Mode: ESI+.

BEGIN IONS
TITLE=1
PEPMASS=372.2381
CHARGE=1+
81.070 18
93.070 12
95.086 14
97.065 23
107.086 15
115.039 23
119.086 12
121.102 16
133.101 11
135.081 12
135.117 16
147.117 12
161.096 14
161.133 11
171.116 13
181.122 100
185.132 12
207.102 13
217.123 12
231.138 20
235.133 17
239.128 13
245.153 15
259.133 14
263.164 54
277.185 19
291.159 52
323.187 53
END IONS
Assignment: Likely formula C19H30O6 ([M+NH4]+, ion C19H34NO6+). Confidence 0.96. tR 10.2 min.
Peak assignments: 323.187 = C18H27O5+ | 185.132 = C14H17+ | 181.122 = C11H17O2+ | 161.133 = C12H17+ | 161.096 = C11H13O+ | 147.117 = C11H15+ | 135.117 = C10H15+ | 135.081 = C9H11O+ | 133.101 = C10H13+ | 121.102 = C9H13+ | 119.086 = C9H11+ | 115.039 = C5H7O3+ | 107.086 = C8H11+ | 97.065 = C6H9O+ | 95.086 = C7H11+ | 93.070 = C7H9+ | 81.070 = C6H9+

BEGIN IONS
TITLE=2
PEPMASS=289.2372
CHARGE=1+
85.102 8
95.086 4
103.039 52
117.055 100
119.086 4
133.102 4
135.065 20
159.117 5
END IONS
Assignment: Likely formula C16H32O4 ([M+H]+, ion C16H33O4+). Confidence 0.94. tR 11.0 min.
Peak assignments: 135.065 = C5H11O4+ | 133.102 = C10H13+ | 119.086 = C9H11+ | 117.055 = C5H9O3+ | 103.039 = C4H7O3+ | 95.086 = C7H11+ | 85.102 = C6H13+

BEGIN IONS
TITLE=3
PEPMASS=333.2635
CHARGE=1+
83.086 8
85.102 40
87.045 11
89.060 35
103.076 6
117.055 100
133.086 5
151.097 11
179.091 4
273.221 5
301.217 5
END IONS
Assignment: Likely formula C18H36O5 ([M+H]+, ion C18H37O5+). Confidence 0.95. tR 11.0 min.
Peak assignments: 179.091 = C7H15O5+ | 151.097 = C6H15O4+ | 117.055 = C5H9O3+ | 103.076 = C5H11O2+ | 87.045 = C4H7O2+ | 85.102 = C6H13+ | 83.086 = C6H11+

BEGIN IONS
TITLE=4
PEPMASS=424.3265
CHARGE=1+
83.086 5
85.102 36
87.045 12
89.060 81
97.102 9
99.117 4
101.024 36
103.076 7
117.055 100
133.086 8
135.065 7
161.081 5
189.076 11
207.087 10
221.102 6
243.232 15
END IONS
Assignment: Likely formula C21H42O7 ([M+NH4]+, ion C21H46NO7+). Confidence 0.98. tR 11.0 min.
Peak assignments: 221.102 = C9H17O6+ | 207.087 = C8H15O6+ | 189.076 = C8H13O5+ | 161.081 = C7H13O4+ | 135.065 = C5H11O4+ | 133.086 = C6H13O3+ | 117.055 = C5H9O3+ | 103.076 = C5H11O2+ | 101.024 = C4H5O3+ | 99.117 = C7H15+ | 97.102 = C7H13+ | 89.060 = C4H9O2+ | 87.045 = C4H7O2+ | 85.102 = C6H13+ | 83.086 = C6H11+

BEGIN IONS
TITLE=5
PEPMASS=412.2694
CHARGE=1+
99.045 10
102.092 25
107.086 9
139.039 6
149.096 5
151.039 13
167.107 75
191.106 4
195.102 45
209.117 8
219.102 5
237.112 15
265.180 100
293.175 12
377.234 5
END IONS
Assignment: The ion is C22H38NO6+. Confidence 0.98. tR 10.4 min.
Peak assignments: 377.234 = C22H33O5+ | 265.180 = C16H25O3+ | 219.102 = C13H15O3+ | 209.117 = C12H17O3+ | 195.102 = C11H15O3+ | 191.106 = C12H15O2+ | 167.107 = C10H15O2+ | 151.039 = C8H7O3+ | 149.096 = C10H13O+ | 139.039 = C7H7O3+ | 107.086 = C8H11+ | 99.045 = C5H7O2+

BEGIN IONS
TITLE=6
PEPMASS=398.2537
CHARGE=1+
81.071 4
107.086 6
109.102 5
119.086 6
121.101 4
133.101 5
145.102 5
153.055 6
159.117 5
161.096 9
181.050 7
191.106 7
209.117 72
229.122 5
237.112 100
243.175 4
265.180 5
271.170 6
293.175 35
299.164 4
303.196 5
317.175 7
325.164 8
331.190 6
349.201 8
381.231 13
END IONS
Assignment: Likely formula C21H32O6 ([M+NH4]+, ion C21H36NO6+). Confidence 0.95. tR 10.2 min.
Peak assignments: 303.196 = C19H27O3+ | 299.164 = C19H23O3+ | 293.175 = C17H25O4+ | 271.170 = C18H23O2+ | 265.180 = C16H25O3+ | 237.112 = C13H17O4+ | 209.117 = C12H17O3+ | 181.050 = C9H9O4+ | 161.096 = C11H13O+ | 159.117 = C12H15+ | 153.055 = C8H9O3+ | 145.102 = C11H13+ | 133.101 = C10H13+ | 121.101 = C9H13+ | 119.086 = C9H11+ | 109.102 = C8H13+ | 107.086 = C8H11+ | 81.071 = C6H9+

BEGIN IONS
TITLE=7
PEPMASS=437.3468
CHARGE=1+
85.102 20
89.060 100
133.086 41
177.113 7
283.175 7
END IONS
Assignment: Likely formula C23H48O7 ([M+H]+, ion C23H49O7+). Likely class: Organooxygen compounds. Confidence 0.99. tR 10.6 min.
Possible structures for C23H48O7 [M+H]+ (probability): 0.43 CCCCCCCCCCCOCCOCCOCCOCCOCCOCCO | 0.57 not listed
Peak assignments: 177.113 = C8H17O4+ | 133.086 = C6H13O3+ | 89.060 = C4H9O2+ | 85.102 = C6H13+

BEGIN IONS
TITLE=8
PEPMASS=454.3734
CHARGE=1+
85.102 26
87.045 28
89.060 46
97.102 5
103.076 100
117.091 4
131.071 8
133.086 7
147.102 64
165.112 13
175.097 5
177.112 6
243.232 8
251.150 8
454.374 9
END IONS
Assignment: Likely formula C23H48O7 ([M+NH4]+, ion C23H52NO7+). Confidence 0.98. tR 11.0 min.
Peak assignments: 454.374 = precursor | 243.232 = C15H31O2+ | 177.112 = C8H17O4+ | 175.097 = C8H15O4+ | 165.112 = C7H17O4+ | 147.102 = C7H15O3+ | 133.086 = C6H13O3+ | 131.071 = C6H11O3+ | 117.091 = C6H13O2+ | 103.076 = C5H11O2+ | 97.102 = C7H13+ | 89.060 = C4H9O2+ | 87.045 = C4H7O2+ | 85.102 = C6H13+

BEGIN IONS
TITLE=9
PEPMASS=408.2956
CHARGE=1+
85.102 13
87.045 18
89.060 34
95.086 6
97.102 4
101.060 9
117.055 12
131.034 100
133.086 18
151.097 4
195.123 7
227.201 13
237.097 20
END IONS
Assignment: Likely formula C20H38O7 ([M+NH4]+, ion C20H42NO7+). Likely class: Carboxylic acids and derivatives. Confidence 0.94. tR 11.0 min.
Possible structures for C20H38O7 [M+NH4]+ (probability): 0.10 CCCCCCCCCCCOCCOCCOCCOC(=O)CC(=O)O (in silico) | 0.90 not listed
Peak assignments: 227.201 = C14H27O2+ | 195.123 = C8H19O5+ | 151.097 = C6H15O4+ | 133.086 = C6H13O3+ | 131.034 = C5H7O4+ | 117.055 = C5H9O3+ | 101.060 = C5H9O2+ | 97.102 = C7H13+ | 95.086 = C7H11+ | 89.060 = C4H9O2+ | 87.045 = C4H7O2+ | 85.102 = C6H13+

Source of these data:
Source given for the study: environmental samples
Acquired on: Q Exactive
Preparation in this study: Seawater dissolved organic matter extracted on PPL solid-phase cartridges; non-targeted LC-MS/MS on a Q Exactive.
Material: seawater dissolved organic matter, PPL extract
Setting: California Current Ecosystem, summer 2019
Extract: PPL solid-phase extraction
Study: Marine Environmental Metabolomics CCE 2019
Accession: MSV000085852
